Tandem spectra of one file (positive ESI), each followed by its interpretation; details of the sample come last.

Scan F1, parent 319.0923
pk 71.0118 4 = C3H3O2+
pk 159.0551 30 = C9H7N2O+
pk 160.0391 15 = C9H6NO2+
pk 178.0492 9 = C9H8NO3+
pk 186.0551 4 = C11H8NO2+
pk 187.0503 13 = C10H7N2O2+
pk 188.0337 25 = C10H6NO3+
pk 189.0363 3
pk 201.0654 78 = C11H9N2O2+
pk 202.0688 9
pk 229.0601 14 = C12H9N2O3+ loss of C3H6O3
pk 231.0755 20 = C12H11N2O3+ loss of C3H4O3
pk 259.0707 20 = C13H11N2O4+ loss of C2H4O2
pk 291.0975 6 = C14H15N2O5+ loss of CO
pk 319.0919 100 = C15H15N2O6+ (precursor)
Interpretation: Ion formula probably C15H15N2O6+. It comes off at 8.8 min.

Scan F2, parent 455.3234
pk 70.0647 42 = C4H8N+
pk 86.0962 48 = C5H12N+
pk 110.0715 4 = C5H8N3+
pk 116.0692 5
pk 120.0807 9 = C8H10N+
pk 129.1023 7 = C6H13N2O+
pk 154.1573 4
pk 183.1488 7 = C10H19N2O+
pk 199.1791 7 = C11H23N2O+
pk 227.1747 6 = C12H23N2O2+
pk 229.1542 100 = C11H21N2O3+
pk 230.1580 13
pk 245.1851 5 = C12H25N2O3+
pk 455.3232 8 = C23H43N4O5+ (precursor)
Interpretation: The ion is C23H43N4O5+. It comes off at 6.7 min.

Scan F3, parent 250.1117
pk 107.0347 3
pk 109.0505 3
pk 134.0453 46 = C5H4N5+
pk 135.0486 5
pk 140.0263 2
pk 152.0578 3
pk 165.0226 15 = C6H5N4S+ loss of C5H11N
pk 167.0252 4
pk 182.0488 100 = C6H8N5S+ loss of C5H8
pk 183.0511 8
pk 184.0455 3
pk 194.0490 8 = C7H8N5S+ loss of C4H8
pk 250.1114 64 = C11H16N5S+ (precursor)
Interpretation: Likely formula C11H15N5S ([M+H]+, ion C11H16N5S+). Class: Imidazopyrimidines. It comes off at 8.3 min.
Chance of each structure for C11H15N5S [M+H]+: N-(3-methylbut-2-enyl)-2-methylsulfanyl-7H-purin-6-amine, CSc1nc(NCC=C(C)C)c2[nH]cnc2n1 (0.34); other (0.66)

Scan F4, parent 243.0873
pk 84.0802 2
pk 86.0968 2
pk 103.0538 6 = C8H7+
pk 118.0648 4 = C8H8N+
pk 130.0646 7 = C9H8N+
pk 145.0757 13 = C9H9N2+ loss of C3H2N2O2
pk 157.0637 5
pk 170.0711 16 = C10H8N3+ loss of C2H3NO2
pk 171.0732 3
pk 172.0865 62 = C10H10N3+ loss of C2HNO2
pk 173.0896 7
pk 198.0659 56 = C11H8N3O+ loss of CH3NO
pk 199.0692 7
pk 200.0809 5 = C11H10N3O+ loss of HNCO
pk 216.0766 15 = C11H10N3O2+ loss of HCN
pk 243.0874 100 = C12H11N4O2+ (precursor)
Interpretation: C12H10N4O2, seen as [M+H]+. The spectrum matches lumichrome, Cc1cc2nc3[nH]c(=O)[nH]c(=O)c3nc2cc1C (MSI level 2). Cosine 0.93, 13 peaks. It comes off at 6.3 min.

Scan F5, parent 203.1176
pk 115.0535 3 = C9H7+ loss of C3H8N2O
pk 117.0690 10 = C9H9+ loss of C3H6N2O
pk 118.0657 2 = C8H8N+ (*c1c[nH]c2ccccc12)
pk 143.0725 8
pk 144.0801 100 = C10H10N+ (*CCc1c[nH]c2ccccc12)
pk 145.0837 11
pk 203.1173 2 = C12H15N2O+ (precursor)
Interpretation: N-Acetyltryptamine, C12H14N2O, [M+H]+, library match (level 2). SMILES CC(=O)NCCc1c[nH]c2ccccc12. It comes off at 6.2 min.

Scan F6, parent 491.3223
pk 70.0644 27 = C4H8N+
pk 72.0807 19 = C4H10N+
pk 86.0959 100 = C5H12N+
pk 87.0993 8
pk 104.0525 5
pk 116.0700 6 = C5H10NO2+
pk 120.0798 36 = C8H10N+
pk 166.0863 12 = C9H12NO2+
pk 183.1496 6 = C10H19N2O+
pk 199.1808 28 = C11H23N2O+
pk 213.1224 14 = C10H17N2O3+
pk 227.1749 29 = C12H23N2O2+
pk 229.1544 20 = C11H21N2O3+
pk 233.1515 9
pk 263.1410 14
pk 265.1543 28 = C14H21N2O3+
pk 326.2435 10 = C17H32N3O3+
pk 491.3206 10 = C26H43N4O5+ (precursor)
Interpretation: Likely formula C26H42N4O5 ([M+H]+, ion C26H43N4O5+). It comes off at 7.2 min.
Chance of each structure for C26H42N4O5 [M+H]+: CC(C)CC(N)C(=O)NC(CC(C)C)C(=O)NC(C(=O)NC(Cc1ccccc1)C(=O)O)C(C)C (0.13); CCC(C)C(NC(=O)C(N)CC(C)C)C(=O)NC(C(=O)NC(Cc1ccccc1)C(=O)O)C(C)C (in silico) (0.03); other (0.84)

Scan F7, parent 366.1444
pk 144.0802 100 = C10H10N+
pk 145.0837 11
pk 160.0392 72 = C9H6NO2+
pk 161.0421 7
pk 161.1082 4
pk 178.0498 81 = C9H8NO3+
pk 179.0538 6
pk 188.0340 11 = C10H6NO3+
pk 366.1445 9 = C20H20N3O4+ (precursor)
Interpretation: Likely formula C20H19N3O4 ([M+H]+, ion C20H20N3O4+). It comes off at 9.6 min.

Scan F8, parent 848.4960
pk 86.0596 20 = C4H8NO+
pk 114.0546 10 = C5H8NO2+
pk 127.0860 10 = C6H11N2O+
pk 128.0703 25 = C6H10NO2+
pk 131.0810 52 = C5H11N2O2+
pk 145.0967 19 = C6H13N2O2+
pk 173.0919 13 = C7H13N2O3+
pk 191.1024 23
pk 209.1897 9 = C14H25O+
pk 232.1292 9
pk 260.1240 25
pk 278.1345 43
pk 339.2640 47 = C19H35N2O3+
pk 340.2666 10
pk 357.2752 42
pk 399.2861 12
pk 450.2200 24
pk 848.4966 100 = C38H70N7O14+ (precursor)
Interpretation: Likely formula C38H69N7O14 ([M+H]+, ion C38H70N7O14+). It comes off at 10.4 min.
Chance of each structure for C38H69N7O14 [M+H]+: CCCCCCCCCCCC(O)CC(=O)NC(CCCN(O)C(C)=O)C(=O)NC(CCCN(O)C(C)=O)C(=O)NC(CO)C(=O)NC(CCCN(O)C(C)=O)C(=O)O (in silico) (0.20); other (0.80)

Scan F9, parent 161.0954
pk 91.0540 10 = C7H7+ loss of C4H6O
pk 103.0543 8 = C8H7+ loss of C3H6O
pk 105.0696 29 = C8H9+ loss of C3H4O
pk 107.0484 3 = C7H7O+ loss of C4H6
pk 115.0541 6 = C9H7+ loss of C2H6O
pk 117.0695 7 = C9H9+ loss of C2H4O
pk 121.0642 31 = C8H9O+ loss of C3H4
pk 128.0614 9 = C10H8+•
pk 131.0485 22 = C9H7O+ loss of C2H6
pk 132.0534 6
pk 133.0647 4 = C9H9O+ loss of C2H4
pk 133.1007 7 = C10H13+ loss of CO
pk 145.0646 23 = C10H9O+ loss of CH4
pk 146.0719 32 = C10H10O+•
pk 147.0751 4
pk 155.0594 4
pk 161.0957 100 = C11H13O+ (precursor)
Interpretation: The ion is C11H13O+. It comes off at 10.1 min.

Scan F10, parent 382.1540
pk 70.0645 4
pk 86.0962 4 = C5H12N+
pk 110.0714 2
pk 116.0704 3
pk 117.0543 2
pk 120.0810 4 = C8H10N+
pk 129.1017 2
pk 134.0456 3
pk 182.0492 100 = C6H8N5S+
pk 183.0525 6
pk 184.0458 3
pk 194.0501 3
pk 231.0692 5 = C11H11N4S+
pk 248.0968 13
pk 266.1066 70 = C11H16N5OS+
pk 267.1095 9
pk 382.1538 19 = C16H24N5O4S+ (precursor)
Interpretation: Likely formula C16H23N5O4S ([M+H]+, ion C16H24N5O4S+). Class: Purine nucleosides. It comes off at 6.7 min.
Chance of each structure for C16H23N5O4S [M+H]+: CSc1nc(NCC=C(C)CO)c2ncn(C3CC(O)C(CO)O3)c2n1 (in silico) (0.20); other (0.80)

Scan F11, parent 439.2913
pk 70.0646 100 = C4H8N+
pk 72.0809 4 = C4H10N+
pk 86.0958 56 = C5H12N+
pk 87.0999 5
pk 98.0600 10 = C5H8NO+
pk 116.0702 31 = C5H10NO2+
pk 120.0806 7 = C8H10N+
pk 126.0545 5 = C6H8NO2+
pk 129.1020 4
pk 140.1434 4 = C9H18N+
pk 183.1489 90 = C10H19N2O+
pk 184.1520 8
pk 211.1440 39 = C11H19N2O2+
pk 229.1547 29 = C11H21N2O3+
pk 324.2279 22 = C17H30N3O3+
pk 325.2326 5
pk 326.2079 8
pk 439.2913 79 = C22H39N4O5+ (precursor)
Interpretation: Likely formula C22H38N4O5 ([M+H]+, ion C22H39N4O5+). It comes off at 6.3 min.
Chance of each structure for C22H38N4O5 [M+H]+: CC(C)CC(N)C(=O)N1CCCC1C(=O)N1CCCC1C(=O)NC(CC(C)C)C(=O)O (0.04); CCC(C)C(NC(=O)C1CCCN1C(=O)C1CCCN1C(=O)C(N)CC(C)C)C(=O)O (in silico) (0.04); CCC(C)C(N)C(=O)N1CCCC1C(=O)N1CCCC1C(=O)NC(C(=O)O)C(C)CC (in silico) (0.03); CCC(C)C(N)C(=O)N1CCCC1C(=O)N1CCCC1C(=O)NC(CC(C)C)C(=O)O (in silico) (0.03); other (0.86)

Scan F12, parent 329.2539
pk 70.0646 17 = C4H8N+
pk 112.0856 7 = C5H10N3+
pk 115.0874 5
pk 116.0700 16 = C5H10NO2+
pk 158.0917 17 = C6H12N3O2+
pk 175.1182 12 = C6H15N4O2+
pk 329.2544 100 = C16H33N4O3+ (precursor)
Interpretation: Likely formula C16H32N4O3 ([M+H]+, ion C16H33N4O3+). It comes off at 8.6 min.

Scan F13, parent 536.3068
pk 70.0645 52 = C4H8N+
pk 84.0807 5 = C5H10N+
pk 86.0956 19 = C5H12N+
pk 98.0601 5 = C5H8NO+
pk 110.0715 5 = C5H8N3+
pk 120.0806 9 = C8H10N+
pk 126.0544 8 = C6H8NO2+
pk 129.1015 4 = C6H13N2O+
pk 183.1125 7 = C9H15N2O2+
pk 229.1539 81 = C11H21N2O3+
pk 230.1586 8
pk 326.2066 100 = C16H28N3O4+
pk 327.2110 13
Interpretation: Likely formula C26H41N5O7 ([M+H]+, ion C26H42N5O7+). It comes off at 7.4 min.
Chance of each structure for C26H41N5O7 [M+H]+: CC(C)CC(NC(=O)C1CCCN1C(=O)C1CCCN1C(=O)C(NC(=O)C1CCC(=O)N1)C(C)C)C(=O)O (in silico) (0.08); CCC(C)C(NC(=O)C1CCCN1C(=O)C1CCCN1C(=O)C(NC(=O)C1CCC(=O)N1)C(C)C)C(=O)O (in silico) (0.05); other (0.87)

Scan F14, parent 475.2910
pk 70.0647 52 = C4H8N+
pk 71.0674 3
pk 72.0802 8 = C4H10N+
pk 86.0961 27 = C5H12N+
pk 116.0698 4 = C5H10NO2+
pk 120.0804 44 = C8H10N+
pk 121.0828 3
pk 129.1022 7 = C6H13N2O+
pk 183.1488 5 = C10H19N2O+
pk 201.1226 5 = C9H17N2O3+
pk 219.1487 5 = C13H19N2O+
pk 229.1541 100 = C11H21N2O3+
pk 230.1588 8
pk 245.1852 4
pk 247.1432 4
pk 263.1368 6 = C14H19N2O3+
pk 473.2762 4
pk 475.2890 6 = C25H39N4O5+ (precursor)
Interpretation: Likely formula C25H38N4O5 ([M+H]+, ion C25H39N4O5+). It comes off at 6.5 min.
Chance of each structure for C25H38N4O5 [M+H]+: CCC(C)C(NC(=O)C1CCCN1C(=O)C(Cc1ccccc1)NC(=O)C(N)C(C)C)C(=O)O (in silico) (0.13); CC(C)CC(NC(=O)C1CCCN1C(=O)C(Cc1ccccc1)NC(=O)C(N)C(C)C)C(=O)O (in silico) (0.05); other (0.82)

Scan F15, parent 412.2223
pk 70.0651 16 = C4H8N+
pk 72.0803 16 = C4H10N+
pk 86.0959 16 = C5H12N+
pk 110.0713 4 = C5H8N3+
pk 120.0802 100 = C8H10N+
pk 121.0837 7
pk 143.1163 4
pk 166.0851 6 = C9H12NO2+
pk 219.1487 42 = C13H19N2O+
pk 220.1517 6
pk 247.1439 44 = C14H19N2O2+
pk 248.1474 7
pk 263.1385 7 = C14H19N2O3+
Interpretation: Likely formula C23H29N3O4 ([M+H]+, ion C23H30N3O4+). It comes off at 6.9 min.
Chance of each structure for C23H29N3O4 [M+H]+: Val-Phe-Phe, CC(C)C(N)C(=O)NC(Cc1ccccc1)C(=O)NC(Cc1ccccc1)C(=O)O (0.30); Phe-Val-Phe, CC(C)C(NC(=O)C(N)Cc1ccccc1)C(=O)NC(Cc1ccccc1)C(=O)O (0.04); other (0.66)

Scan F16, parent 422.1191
pk 86.0960 13 = C5H12N+
pk 90.0550 11 = C3H8NO2+
pk 120.0803 6 = C8H10N+
pk 160.0383 8 = C9H6NO2+
pk 187.0508 8
pk 188.0337 47 = C10H6NO3+
pk 201.0658 52 = C11H9N2O2+
pk 229.0601 48 = C12H9N2O3+
pk 230.0633 7
pk 231.0761 33 = C12H11N2O3+
pk 232.0797 6
pk 259.0712 89 = C13H11N2O4+
pk 260.0743 15
pk 305.0766 32 = C14H13N2O6+
pk 358.1028 35 = C17H16N3O6+ loss of CH2O2 + H2O
pk 359.1040 6
pk 404.1084 13 = C18H18N3O8+ loss of H2O
pk 422.1199 100 = C18H20N3O9+ (precursor)
Interpretation: Likely formula C18H19N3O9 ([M+H]+, ion C18H20N3O9+). It comes off at 6.7 min.

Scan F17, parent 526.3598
pk 70.0647 32 = C4H8N+
pk 86.0958 47 = C5H12N+
pk 87.0996 3
pk 120.0805 4 = C8H10N+
pk 141.1018 9 = C7H13N2O+
pk 169.0971 4
pk 183.1487 2
pk 199.1801 29 = C11H23N2O+
pk 200.1830 3
pk 227.1746 9 = C12H23N2O2+
pk 229.1542 100 = C11H21N2O3+
pk 230.1576 11
pk 298.2127 4
pk 300.1908 20 = C14H26N3O4+
pk 301.1945 3
pk 526.3589 19 = C26H48N5O6+ (precursor)
Interpretation: Likely formula C26H47N5O6 ([M+H]+, ion C26H48N5O6+). It comes off at 6.5 min.

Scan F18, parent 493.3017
pk 70.0640 11 = C4H8N+
pk 72.0803 36 = C4H10N+
pk 86.0964 16 = C5H12N+
pk 110.0705 4
pk 120.0806 23 = C8H10N+
pk 132.1014 4 = C6H14NO2+
pk 136.0751 100 = C8H10NO+
pk 137.0789 8
pk 231.1706 40 = C11H23N2O3+
pk 232.1719 4
pk 235.1434 33 = C13H19N2O2+
pk 236.1475 5
pk 247.1417 7
pk 263.1385 39 = C14H19N2O3+
pk 264.1422 6
pk 362.2071 22 = C19H28N3O4+
pk 363.2085 5
pk 493.3007 13 = C25H41N4O6+ (precursor)
Interpretation: Likely formula C25H40N4O6 ([M+H]+, ion C25H41N4O6+). It comes off at 6.3 min.
Chance of each structure for C25H40N4O6 [M+H]+: CCC(C)C(NC(=O)C(NC(=O)C(NC(=O)C(N)Cc1ccc(O)cc1)C(C)C)C(C)C)C(=O)O (in silico) (0.07); CC(C)CC(NC(=O)C(NC(=O)C(NC(=O)C(N)Cc1ccc(O)cc1)C(C)C)C(C)C)C(=O)O (in silico) (0.05); other (0.88)

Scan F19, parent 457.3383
pk 70.0642 18 = C4H8N+
pk 72.0801 13 = C4H10N+
pk 84.0809 3
pk 86.0960 100 = C5H12N+
pk 87.0989 3
pk 120.0800 3
pk 132.1022 3
pk 183.1487 11 = C10H19N2O+
pk 185.1643 26 = C10H21N2O+
pk 186.1690 3
pk 211.1447 5
pk 213.1587 25 = C11H21N2O2+
pk 214.1615 3
pk 245.1855 33 = C12H25N2O3+
pk 246.1890 6
pk 326.2421 8 = C17H32N3O3+
pk 455.3207 9
pk 457.3375 8 = C23H45N4O5+ (precursor)
Interpretation: Likely formula C23H44N4O5 ([M+H]+, ion C23H45N4O5+). It comes off at 7.2 min.

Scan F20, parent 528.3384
pk 70.0644 32 = C4H8N+
pk 72.0801 9 = C4H10N+
pk 86.0962 38 = C5H12N+
pk 120.0803 15 = C8H10N+
pk 129.1021 5 = C6H13N2O+
pk 173.1280 28 = C8H17N2O2+
pk 199.1799 8 = C11H23N2O+
pk 201.1232 11 = C9H17N2O3+
pk 229.1548 100 = C11H21N2O3+
pk 230.1566 18
pk 300.1930 10
Interpretation: Likely formula C25H45N5O7 ([M+H]+, ion C25H46N5O7+). Class: Polypeptides. It comes off at 6.7 min.

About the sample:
Species: Vibrio coralliilyticus
Instrument: impact II
Material: bacterial culture from coral isolate
Extract: dried (lyophilized) material
Tags: microbeMAAST, Burkholderia, Virbrio
